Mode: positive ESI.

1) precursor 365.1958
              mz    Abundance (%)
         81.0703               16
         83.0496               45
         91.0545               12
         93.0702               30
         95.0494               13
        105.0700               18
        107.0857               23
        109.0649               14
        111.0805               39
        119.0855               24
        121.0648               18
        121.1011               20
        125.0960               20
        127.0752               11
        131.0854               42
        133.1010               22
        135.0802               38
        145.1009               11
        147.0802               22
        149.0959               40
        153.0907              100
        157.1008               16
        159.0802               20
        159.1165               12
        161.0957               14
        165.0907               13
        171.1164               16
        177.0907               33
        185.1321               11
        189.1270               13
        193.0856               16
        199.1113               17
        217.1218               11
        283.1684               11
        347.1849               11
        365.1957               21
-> Ion formula C20H29O6+; adduct and structure open. tR 323 s.
Fragment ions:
- 365.1957 = precursor
- 347.1849 = C20H27O5+ (H2O lost)
- 217.1218 = C14H17O2+
- 199.1113 = C14H15O+
- 193.0856 = C11H13O3+
- 189.1270 = C13H17O+
- 185.1321 = C14H17+
- 177.0907 = C11H13O2+
- 171.1164 = C13H15+
- 165.0907 = C10H13O2+
- 161.0957 = C11H13O+
- 159.1165 = C12H15+
- 159.0802 = C11H11O+
- 157.1008 = C12H13+
- 153.0907 = C9H13O2+
- 147.0802 = C10H11O+
- 131.0854 = C10H11+
- 127.0752 = C7H11O2+
- 125.0960 = C8H13O+
- 121.0648 = C8H9O+
- 119.0855 = C9H11+
- 111.0805 = C7H11O+
- 109.0649 = C7H9O+
- 107.0857 = C8H11+
- 105.0700 = C8H9+
- 95.0494 = C6H7O+
- 93.0702 = C7H9+
- 91.0545 = C7H7+
- 83.0496 = C5H7O+
- 81.0703 = C6H9+

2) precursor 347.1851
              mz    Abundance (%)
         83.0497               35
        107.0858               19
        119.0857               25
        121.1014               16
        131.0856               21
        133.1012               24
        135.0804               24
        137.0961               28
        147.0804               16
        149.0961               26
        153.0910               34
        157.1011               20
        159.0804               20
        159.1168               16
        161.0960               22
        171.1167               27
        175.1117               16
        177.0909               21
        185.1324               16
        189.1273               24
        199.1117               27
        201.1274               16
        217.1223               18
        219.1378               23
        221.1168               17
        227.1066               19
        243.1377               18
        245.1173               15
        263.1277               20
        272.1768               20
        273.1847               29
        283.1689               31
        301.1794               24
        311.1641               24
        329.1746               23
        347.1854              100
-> Ion formula C20H27O5+; adduct and structure open. tR 324 s.
Fragment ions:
- 347.1854 = precursor
- 329.1746 = C20H25O4+ (H2O lost)
- 311.1641 = C20H23O3+ (2 H2O lost)
- 301.1794 = C19H25O3+ (CH2O2 lost)
- 283.1689 = C19H23O2+ (CH2O2 + H2O lost)
- 273.1847 = C18H25O2+ (C2H2O3 lost)
- 272.1768 = C18H24O2+•
- 263.1277 = C15H19O4+ (C5H8O lost)
- 245.1173 = C15H17O3+
- 243.1377 = C16H19O2+
- 227.1066 = C15H15O2+
- 221.1168 = C13H17O3+
- 219.1378 = C14H19O2+
- 217.1223 = C14H17O2+
- 201.1274 = C14H17O+
- 199.1117 = C14H15O+
- 189.1273 = C13H17O+
- 185.1324 = C14H17+
- 177.0909 = C11H13O2+
- 175.1117 = C12H15O+
- 171.1167 = C13H15+
- 161.0960 = C11H13O+
- 159.1168 = C12H15+
- 159.0804 = C11H11O+
- 157.1011 = C12H13+
- 153.0910 = C9H13O2+
- 147.0804 = C10H11O+
- 137.0961 = C9H13O+
- 131.0856 = C10H11+
- 119.0857 = C9H11+
- 107.0858 = C8H11+
- 83.0497 = C5H7O+

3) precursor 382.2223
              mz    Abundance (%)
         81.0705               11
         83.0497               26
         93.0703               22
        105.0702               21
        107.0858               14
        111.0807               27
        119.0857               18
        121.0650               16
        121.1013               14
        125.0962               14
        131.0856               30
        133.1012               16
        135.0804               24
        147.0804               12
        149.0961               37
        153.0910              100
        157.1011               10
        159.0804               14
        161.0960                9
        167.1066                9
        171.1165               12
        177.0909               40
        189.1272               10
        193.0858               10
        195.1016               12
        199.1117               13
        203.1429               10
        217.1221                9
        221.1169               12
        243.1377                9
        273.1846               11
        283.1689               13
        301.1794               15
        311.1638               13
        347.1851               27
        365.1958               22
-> C20H32NO6+; most likely C20H28O6 as [M+NH4]+. No structure assigned. tR 324 s.
Fragment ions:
- 365.1958 = C20H29O6+ (NH3 lost)
- 347.1851 = C20H27O5+ (H2O + NH3 lost)
- 311.1638 = C20H23O3+ (H9NO3 lost)
- 301.1794 = C19H25O3+ (CH7NO3 lost)
- 283.1689 = C19H23O2+ (CH9NO4 lost)
- 273.1846 = C18H25O2+
- 221.1169 = C13H17O3+
- 217.1221 = C14H17O2+
- 203.1429 = C14H19O+
- 199.1117 = C14H15O+
- 195.1016 = C11H15O3+
- 193.0858 = C11H13O3+
- 189.1272 = C13H17O+
- 177.0909 = C11H13O2+
- 171.1165 = C13H15+
- 167.1066 = C10H15O2+
- 161.0960 = C11H13O+
- 159.0804 = C11H11O+
- 157.1011 = C12H13+
- 153.0910 = C9H13O2+
- 147.0804 = C10H11O+
- 131.0856 = C10H11+
- 125.0962 = C8H13O+
- 121.0650 = C8H9O+
- 119.0857 = C9H11+
- 111.0807 = C7H11O+
- 107.0858 = C8H11+
- 105.0702 = C8H9+
- 93.0703 = C7H9+
- 83.0497 = C5H7O+
- 81.0705 = C6H9+

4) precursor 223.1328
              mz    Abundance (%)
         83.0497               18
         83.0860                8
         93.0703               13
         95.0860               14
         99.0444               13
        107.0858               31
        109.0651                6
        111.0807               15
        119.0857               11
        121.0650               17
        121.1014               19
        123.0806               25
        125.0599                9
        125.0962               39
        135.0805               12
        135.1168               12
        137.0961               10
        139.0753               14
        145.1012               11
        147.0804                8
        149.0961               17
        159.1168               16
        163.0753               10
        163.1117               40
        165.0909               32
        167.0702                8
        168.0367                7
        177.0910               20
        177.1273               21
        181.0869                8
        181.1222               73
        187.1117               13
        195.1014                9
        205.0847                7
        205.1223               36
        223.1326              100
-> Ion formula C13H19O3+; adduct and structure open. tR 325 s.
Fragment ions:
- 223.1326 = precursor
- 205.1223 = C13H17O2+ (H2O lost)
- 195.1014 = C11H15O3+ (C2H4 lost)
- 187.1117 = C13H15O+ (2 H2O lost)
- 181.1222 = C11H17O2+ (C2H2O lost)
- 181.0869 = C10H13O3+ (C3H6 lost)
- 177.1273 = C12H17O+ (CH2O2 lost)
- 177.0910 = C11H13O2+ (C2H6O lost)
- 167.0702 = C9H11O3+ (C4H8 lost)
- 165.0909 = C10H13O2+ (C3H6O lost)
- 163.1117 = C11H15O+ (C2H4O2 lost)
- 163.0753 = C10H11O2+ (C3H8O lost)
- 159.1168 = C12H15+ (CH2O2 + H2O lost)
- 147.0804 = C10H11O+ (C3H8O2 lost)
- 139.0753 = C8H11O2+ (C5H8O lost)
- 137.0961 = C9H13O+ (C4H6O2 lost)
- 135.1168 = C10H15+ (C3H4O3 lost)
- 125.0962 = C8H13O+ (C5H6O2 lost)
- 125.0599 = C7H9O2+ (C6H10O lost)
- 121.0650 = C8H9O+
- 119.0857 = C9H11+
- 111.0807 = C7H11O+
- 109.0651 = C7H9O+
- 107.0858 = C8H11+
- 99.0444 = C5H7O2+
- 95.0860 = C7H11+
- 93.0703 = C7H9+
- 83.0860 = C6H11+
- 83.0497 = C5H7O+

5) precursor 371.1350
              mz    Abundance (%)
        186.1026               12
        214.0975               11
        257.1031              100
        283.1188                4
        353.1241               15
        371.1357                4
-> C18H19N4O5+; most likely C18H18N4O5 as [M+H]+. No structure assigned. Class: Pteridines and derivatives. tR 326 s.
Fragment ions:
- 371.1357 = precursor
- 353.1241 = C18H17N4O4+ (H2O lost)
- 283.1188 = C15H15N4O2+ (C3H4O3 lost)
- 257.1031 = C13H13N4O2+
- 214.0975 = C12H12N3O+
- 186.1026 = C11H12N3+

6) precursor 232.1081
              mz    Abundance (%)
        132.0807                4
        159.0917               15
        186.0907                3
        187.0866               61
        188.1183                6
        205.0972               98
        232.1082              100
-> C12H14N3O2+; most likely C12H13N3O2 as [M+H]+. No structure assigned. tR 326 s.
Chance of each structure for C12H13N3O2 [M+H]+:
- 4,6,7-trimethyl-3-oxoquinoxaline-2-carboxamide, Cc1cc2nc(C(N)=O)c(=O)n(C)c2cc1C 0.43
- other 0.57
Fragment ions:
- 232.1082 = precursor
- 205.0972 = C11H13N2O2+ (HCN lost)
- 188.1183 = C11H14N3+ (CO2 lost)
- 187.0866 = C11H11N2O+ (CH3NO lost)
- 159.0917 = C10H11N2+ (C2H3NO2 lost)

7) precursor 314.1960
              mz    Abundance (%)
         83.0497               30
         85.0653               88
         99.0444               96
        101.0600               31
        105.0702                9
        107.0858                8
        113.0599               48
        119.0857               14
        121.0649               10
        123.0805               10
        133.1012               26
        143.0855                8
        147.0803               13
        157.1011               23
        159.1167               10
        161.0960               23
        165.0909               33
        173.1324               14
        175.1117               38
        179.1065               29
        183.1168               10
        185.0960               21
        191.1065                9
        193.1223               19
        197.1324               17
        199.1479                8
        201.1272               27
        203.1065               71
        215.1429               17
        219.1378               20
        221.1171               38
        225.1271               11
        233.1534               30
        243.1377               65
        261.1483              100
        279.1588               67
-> C16H28NO5+; most likely C16H24O5 as [M+NH4]+. No structure assigned. tR 327 s.
Fragment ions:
- 279.1588 = C16H23O4+ (H2O + NH3 lost)
- 261.1483 = C16H21O3+ (2 H2O + NH3 lost)
- 243.1377 = C16H19O2+ (H9NO3 lost)
- 233.1534 = C15H21O2+ (CH7NO3 lost)
- 225.1271 = C16H17O+ (H11NO4 lost)
- 221.1171 = C13H17O3+ (C3H11NO2 lost)
- 219.1378 = C14H19O2+ (C2H9NO3 lost)
- 215.1429 = C15H19O+ (CH9NO4 lost)
- 203.1065 = C13H15O2+
- 201.1272 = C14H17O+
- 199.1479 = C15H19+
- 197.1324 = C15H17+
- 193.1223 = C12H17O2+
- 185.0960 = C13H13O+
- 183.1168 = C14H15+
- 179.1065 = C11H15O2+
- 173.1324 = C13H17+
- 165.0909 = C10H13O2+
- 161.0960 = C11H13O+
- 159.1167 = C12H15+
- 157.1011 = C12H13+
- 147.0803 = C10H11O+
- 143.0855 = C11H11+
- 121.0649 = C8H9O+
- 119.0857 = C9H11+
- 113.0599 = C6H9O2+
- 107.0858 = C8H11+
- 105.0702 = C8H9+
- 101.0600 = C5H9O2+
- 99.0444 = C5H7O2+
- 85.0653 = C5H9O+
- 83.0497 = C5H7O+

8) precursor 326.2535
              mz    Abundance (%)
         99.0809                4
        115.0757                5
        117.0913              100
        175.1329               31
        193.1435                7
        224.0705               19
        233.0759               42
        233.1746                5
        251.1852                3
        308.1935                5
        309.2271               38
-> C15H36NO6+; most likely C15H32O6 as [M+NH4]+. No structure assigned. tR 327 s.
Chance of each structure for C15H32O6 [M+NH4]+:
- OCCCOCCCOCCCOCCCOCCCO 0.17
- PPG (5), CC(O)COC(C)COC(C)COC(C)COC(C)CO 0.07
- other 0.76
Fragment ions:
- 309.2271 = C15H33O6+ (NH3 lost)
- 233.1746 = C12H25O4+ (C3H11NO2 lost)
- 193.1435 = C9H21O4+
- 175.1329 = C9H19O3+
- 117.0913 = C6H13O2+
- 115.0757 = C6H11O2+
- 99.0809 = C6H11O+

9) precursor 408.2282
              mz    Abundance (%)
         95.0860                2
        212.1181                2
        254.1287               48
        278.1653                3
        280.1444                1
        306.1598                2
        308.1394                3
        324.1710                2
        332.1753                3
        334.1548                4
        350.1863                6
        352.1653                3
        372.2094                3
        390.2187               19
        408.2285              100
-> C24H30N3O3+; most likely C24H29N3O3 as [M+H]+. No structure assigned. tR 332 s.
Fragment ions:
- 408.2285 = precursor
- 390.2187 = C24H28N3O2+ (H2O lost)
- 352.1653 = C20H22N3O3+ (C4H8 lost)
- 350.1863 = C21H24N3O2+ (C3H6O lost)
- 334.1548 = C20H20N3O2+ (C4H10O lost)
- 332.1753 = C21H22N3O+ (C3H8O2 lost)
- 308.1394 = C18H18N3O2+
- 278.1653 = C18H20N3+
- 254.1287 = C15H16N3O+
- 212.1181 = C13H14N3+

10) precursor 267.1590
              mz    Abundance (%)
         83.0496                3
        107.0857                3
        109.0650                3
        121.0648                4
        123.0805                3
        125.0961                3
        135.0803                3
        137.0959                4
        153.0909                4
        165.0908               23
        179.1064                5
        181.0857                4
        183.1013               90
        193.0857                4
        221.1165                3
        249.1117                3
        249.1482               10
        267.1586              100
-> Ion formula C15H23O4+; adduct and structure open. tR 332 s.
Fragment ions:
- 267.1586 = precursor
- 249.1482 = C15H21O3+ (H2O lost)
- 193.0857 = C11H13O3+ (C4H10O lost)
- 183.1013 = C10H15O3+ (C5H8O lost)
- 181.0857 = C10H13O3+ (C5H10O lost)
- 179.1064 = C11H15O2+ (C4H8O2 lost)
- 165.0908 = C10H13O2+
- 153.0909 = C9H13O2+
- 137.0959 = C9H13O+
- 121.0648 = C8H9O+

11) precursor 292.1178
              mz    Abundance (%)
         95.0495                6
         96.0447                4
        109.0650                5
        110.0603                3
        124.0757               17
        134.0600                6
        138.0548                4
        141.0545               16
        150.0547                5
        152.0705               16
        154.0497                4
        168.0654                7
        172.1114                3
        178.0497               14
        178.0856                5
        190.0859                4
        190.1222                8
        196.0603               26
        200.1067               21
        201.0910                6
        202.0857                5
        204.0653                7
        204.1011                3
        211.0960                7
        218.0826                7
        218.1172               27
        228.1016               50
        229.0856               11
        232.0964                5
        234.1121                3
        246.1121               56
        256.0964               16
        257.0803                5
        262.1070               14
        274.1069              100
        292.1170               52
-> C15H18NO5+; most likely C15H17NO5 as [M+H]+. No structure assigned. tR 333 s.
Fragment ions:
- 292.1170 = precursor
- 274.1069 = C15H16NO4+ (H2O lost)
- 262.1070 = C14H16NO4+ (CH2O lost)
- 257.0803 = C15H13O4+ (H2O + NH3 lost)
- 256.0964 = C15H14NO3+ (2 H2O lost)
- 246.1121 = C14H16NO3+ (CH2O2 lost)
- 232.0964 = C13H14NO3+ (C2H4O2 lost)
- 229.0856 = C14H13O3+ (CH5NO2 lost)
- 228.1016 = C14H14NO2+ (CH2O2 + H2O lost)
- 218.1172 = C13H16NO2+ (C2H2O3 lost)
- 211.0960 = C11H15O4+ (C4H3NO lost)
- 204.0653 = C11H10NO3+ (C4H8O2 lost)
- 202.0857 = C12H12NO2+ (C3H6O3 lost)
- 201.0910 = C13H13O2+ (C2H5NO3 lost)
- 200.1067 = C13H14NO+ (C2H4O4 lost)
- 196.0603 = C9H10NO4+ (C6H8O lost)
- 190.1222 = C12H16NO+
- 190.0859 = C11H12NO2+
- 178.0856 = C10H12NO2+
- 178.0497 = C9H8NO3+
- 168.0654 = C8H10NO3+
- 152.0705 = C8H10NO2+
- 150.0547 = C8H8NO2+
- 141.0545 = C7H9O3+
- 134.0600 = C8H8NO+
- 124.0757 = C7H10NO+
- 109.0650 = C7H9O+
- 95.0495 = C6H7O+

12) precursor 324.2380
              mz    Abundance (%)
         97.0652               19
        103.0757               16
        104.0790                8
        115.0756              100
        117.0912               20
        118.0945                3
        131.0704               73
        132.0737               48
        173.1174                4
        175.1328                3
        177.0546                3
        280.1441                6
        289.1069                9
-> C15H34NO6+; most likely C15H30O6 as [M+NH4]+. No structure assigned. tR 333 s.
Fragment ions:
- 173.1174 = C9H17O3+
- 131.0704 = C6H11O3+
- 117.0912 = C6H13O2+
- 115.0756 = C6H11O2+
- 103.0757 = C5H11O2+
- 97.0652 = C6H9O+

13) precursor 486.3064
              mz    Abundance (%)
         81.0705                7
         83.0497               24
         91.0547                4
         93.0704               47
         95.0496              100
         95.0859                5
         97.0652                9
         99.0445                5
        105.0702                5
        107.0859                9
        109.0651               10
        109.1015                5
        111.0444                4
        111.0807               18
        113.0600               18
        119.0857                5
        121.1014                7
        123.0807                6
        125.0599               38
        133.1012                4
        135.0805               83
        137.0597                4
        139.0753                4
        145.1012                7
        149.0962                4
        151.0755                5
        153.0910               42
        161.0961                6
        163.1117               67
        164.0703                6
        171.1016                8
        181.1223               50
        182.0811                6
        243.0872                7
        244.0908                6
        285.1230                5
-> Ion formula C25H44NO8+; adduct and structure open. tR 334 s.
Fragment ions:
- 243.0872 = C11H15O6+
- 182.0811 = C9H12NO3+
- 181.1223 = C11H17O2+
- 171.1016 = C9H15O3+
- 164.0703 = C9H10NO2+
- 163.1117 = C11H15O+
- 161.0961 = C11H13O+
- 153.0910 = C9H13O2+
- 151.0755 = C9H11O2+
- 125.0599 = C7H9O2+
- 119.0857 = C9H11+
- 113.0600 = C6H9O2+
- 111.0807 = C7H11O+
- 111.0444 = C6H7O2+
- 109.1015 = C8H13+
- 109.0651 = C7H9O+
- 107.0859 = C8H11+
- 105.0702 = C8H9+
- 99.0445 = C5H7O2+
- 97.0652 = C6H9O+
- 95.0859 = C7H11+
- 95.0496 = C6H7O+
- 93.0704 = C7H9+
- 91.0547 = C7H7+
- 83.0497 = C5H7O+
- 81.0705 = C6H9+

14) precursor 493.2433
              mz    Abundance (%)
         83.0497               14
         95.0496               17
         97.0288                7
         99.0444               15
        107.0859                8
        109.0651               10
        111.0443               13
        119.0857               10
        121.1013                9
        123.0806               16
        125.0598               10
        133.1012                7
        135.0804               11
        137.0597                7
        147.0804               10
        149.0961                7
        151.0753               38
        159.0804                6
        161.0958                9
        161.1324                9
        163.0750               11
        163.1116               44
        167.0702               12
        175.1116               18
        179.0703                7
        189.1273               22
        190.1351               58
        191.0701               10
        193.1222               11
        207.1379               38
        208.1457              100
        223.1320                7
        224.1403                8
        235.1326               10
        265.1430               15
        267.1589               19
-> Ion formula C26H37O9+; adduct and structure open. tR 334 s.
Fragment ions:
- 267.1589 = C15H23O4+
- 265.1430 = C15H21O4+
- 235.1326 = C14H19O3+
- 208.1457 = C13H20O2+•
- 207.1379 = C13H19O2+
- 193.1222 = C12H17O2+
- 191.0701 = C11H11O3+
- 190.1351 = C13H18O+•
- 189.1273 = C13H17O+
- 179.0703 = C10H11O3+
- 175.1116 = C12H15O+
- 167.0702 = C9H11O3+
- 163.1116 = C11H15O+
- 163.0750 = C10H11O2+
- 161.1324 = C12H17+
- 161.0958 = C11H13O+
- 159.0804 = C11H11O+
- 151.0753 = C9H11O2+
- 147.0804 = C10H11O+
- 137.0597 = C8H9O2+
- 125.0598 = C7H9O2+
- 119.0857 = C9H11+
- 111.0443 = C6H7O2+
- 109.0651 = C7H9O+
- 107.0859 = C8H11+
- 99.0444 = C5H7O2+
- 97.0288 = C5H5O2+
- 95.0496 = C6H7O+
- 83.0497 = C5H7O+

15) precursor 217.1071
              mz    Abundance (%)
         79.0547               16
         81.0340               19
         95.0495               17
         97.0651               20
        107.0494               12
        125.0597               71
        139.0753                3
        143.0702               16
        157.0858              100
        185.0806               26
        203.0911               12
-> C10H17O5+; most likely C10H16O5 as [M+H]+. No structure assigned. tR 335 s.
Fragment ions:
- 203.0911 = C9H15O5+ (CH2 lost)
- 185.0806 = C9H13O4+ (CH4O lost)
- 157.0858 = C8H13O3+ (C2H4O2 lost)
- 143.0702 = C7H11O3+ (C3H6O2 lost)
- 125.0597 = C7H9O2+ (C3H8O3 lost)
- 107.0494 = C7H7O+
- 97.0651 = C6H9O+
- 95.0495 = C6H7O+
- 81.0340 = C5H5O+
- 79.0547 = C6H7+

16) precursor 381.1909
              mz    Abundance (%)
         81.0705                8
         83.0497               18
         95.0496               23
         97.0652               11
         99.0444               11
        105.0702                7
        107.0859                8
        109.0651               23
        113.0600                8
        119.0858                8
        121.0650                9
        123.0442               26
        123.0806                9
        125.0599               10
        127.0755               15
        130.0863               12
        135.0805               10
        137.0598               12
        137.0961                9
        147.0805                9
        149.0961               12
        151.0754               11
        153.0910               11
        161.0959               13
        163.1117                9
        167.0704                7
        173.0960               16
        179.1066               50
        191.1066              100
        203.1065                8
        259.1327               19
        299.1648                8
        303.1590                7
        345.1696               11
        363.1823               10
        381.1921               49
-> C20H29O7+; most likely C20H28O7 as [M+H]+. No structure assigned. tR 335 s.
Fragment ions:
- 381.1921 = precursor
- 345.1696 = C20H25O5+ (2 H2O lost)
- 303.1590 = C18H23O4+ (C2H6O3 lost)
- 299.1648 = C19H23O3+ (CH6O4 lost)
- 259.1327 = C16H19O3+
- 203.1065 = C13H15O2+
- 191.1066 = C12H15O2+
- 179.1066 = C11H15O2+
- 173.0960 = C12H13O+
- 167.0704 = C9H11O3+
- 163.1117 = C11H15O+
- 161.0959 = C11H13O+
- 153.0910 = C9H13O2+
- 151.0754 = C9H11O2+
- 147.0805 = C10H11O+
- 137.0961 = C9H13O+
- 137.0598 = C8H9O2+
- 127.0755 = C7H11O2+
- 125.0599 = C7H9O2+
- 123.0442 = C7H7O2+
- 121.0650 = C8H9O+
- 119.0858 = C9H11+
- 113.0600 = C6H9O2+
- 109.0651 = C7H9O+
- 107.0859 = C8H11+
- 105.0702 = C8H9+
- 99.0444 = C5H7O2+
- 97.0652 = C6H9O+
- 95.0496 = C6H7O+
- 83.0497 = C5H7O+
- 81.0705 = C6H9+

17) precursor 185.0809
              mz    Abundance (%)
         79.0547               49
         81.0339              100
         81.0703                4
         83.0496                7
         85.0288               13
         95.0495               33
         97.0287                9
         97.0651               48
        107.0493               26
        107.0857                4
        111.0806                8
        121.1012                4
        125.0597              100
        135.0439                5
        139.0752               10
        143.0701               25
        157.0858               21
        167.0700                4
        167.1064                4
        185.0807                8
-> Ion formula C9H13O4+; adduct and structure open. Possibly an in-source product of scan 15. tR 336 s.
Fragment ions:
- 185.0807 = precursor
- 167.0700 = C9H11O3+ (H2O lost)
- 157.0858 = C8H13O3+ (CO lost)
- 143.0701 = C7H11O3+ (C2H2O lost)
- 139.0752 = C8H11O2+ (CH2O2 lost)
- 135.0439 = C8H7O2+ (CH6O2 lost)
- 125.0597 = C7H9O2+ (C2H4O2 lost)
- 111.0806 = C7H11O+ (C2H2O3 lost)
- 107.0857 = C8H11+ (CH2O4 lost)
- 107.0493 = C7H7O+ (C2H6O3 lost)
- 97.0651 = C6H9O+ (C3H4O3 lost)
- 97.0287 = C5H5O2+ (C4H8O2 lost)
- 95.0495 = C6H7O+ (C3H6O3 lost)
- 85.0288 = C4H5O2+
- 83.0496 = C5H7O+
- 81.0339 = C5H5O+
- 79.0547 = C6H7+

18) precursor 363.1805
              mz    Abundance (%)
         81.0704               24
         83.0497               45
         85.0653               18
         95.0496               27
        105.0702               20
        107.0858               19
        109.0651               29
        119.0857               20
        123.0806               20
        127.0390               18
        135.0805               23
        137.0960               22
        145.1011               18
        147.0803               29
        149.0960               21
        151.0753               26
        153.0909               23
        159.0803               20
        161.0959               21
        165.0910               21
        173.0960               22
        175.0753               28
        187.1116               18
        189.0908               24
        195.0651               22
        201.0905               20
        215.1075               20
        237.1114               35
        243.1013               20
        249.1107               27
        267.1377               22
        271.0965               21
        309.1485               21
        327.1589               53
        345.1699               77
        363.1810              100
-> C20H27O6+; most likely C20H26O6 as [M+H]+. No structure assigned. tR 338 s.
Fragment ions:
- 363.1810 = precursor
- 345.1699 = C20H25O5+ (H2O lost)
- 327.1589 = C20H23O4+ (2 H2O lost)
- 309.1485 = C20H21O3+ (3 H2O lost)
- 267.1377 = C18H19O2+ (C2H8O4 lost)
- 243.1013 = C15H15O3+
- 237.1114 = C13H17O4+
- 215.1075 = C14H15O2+
- 201.0905 = C13H13O2+
- 195.0651 = C10H11O4+
- 189.0908 = C12H13O2+
- 187.1116 = C13H15O+
- 175.0753 = C11H11O2+
- 173.0960 = C12H13O+
- 165.0910 = C10H13O2+
- 161.0959 = C11H13O+
- 159.0803 = C11H11O+
- 153.0909 = C9H13O2+
- 151.0753 = C9H11O2+
- 147.0803 = C10H11O+
- 137.0960 = C9H13O+
- 127.0390 = C6H7O3+
- 119.0857 = C9H11+
- 109.0651 = C7H9O+
- 107.0858 = C8H11+
- 105.0702 = C8H9+
- 95.0496 = C6H7O+
- 85.0653 = C5H9O+
- 83.0497 = C5H7O+
- 81.0704 = C6H9+

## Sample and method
Species named by the depositors: Bacillariophyta
Mass spectrometer: Q Exactive
Preparation in this study: Culture extracts concentrated by PPL solid-phase extraction; analysed on a Q Exactive LC-MS.
Extract: PPL solid-phase extraction
Title: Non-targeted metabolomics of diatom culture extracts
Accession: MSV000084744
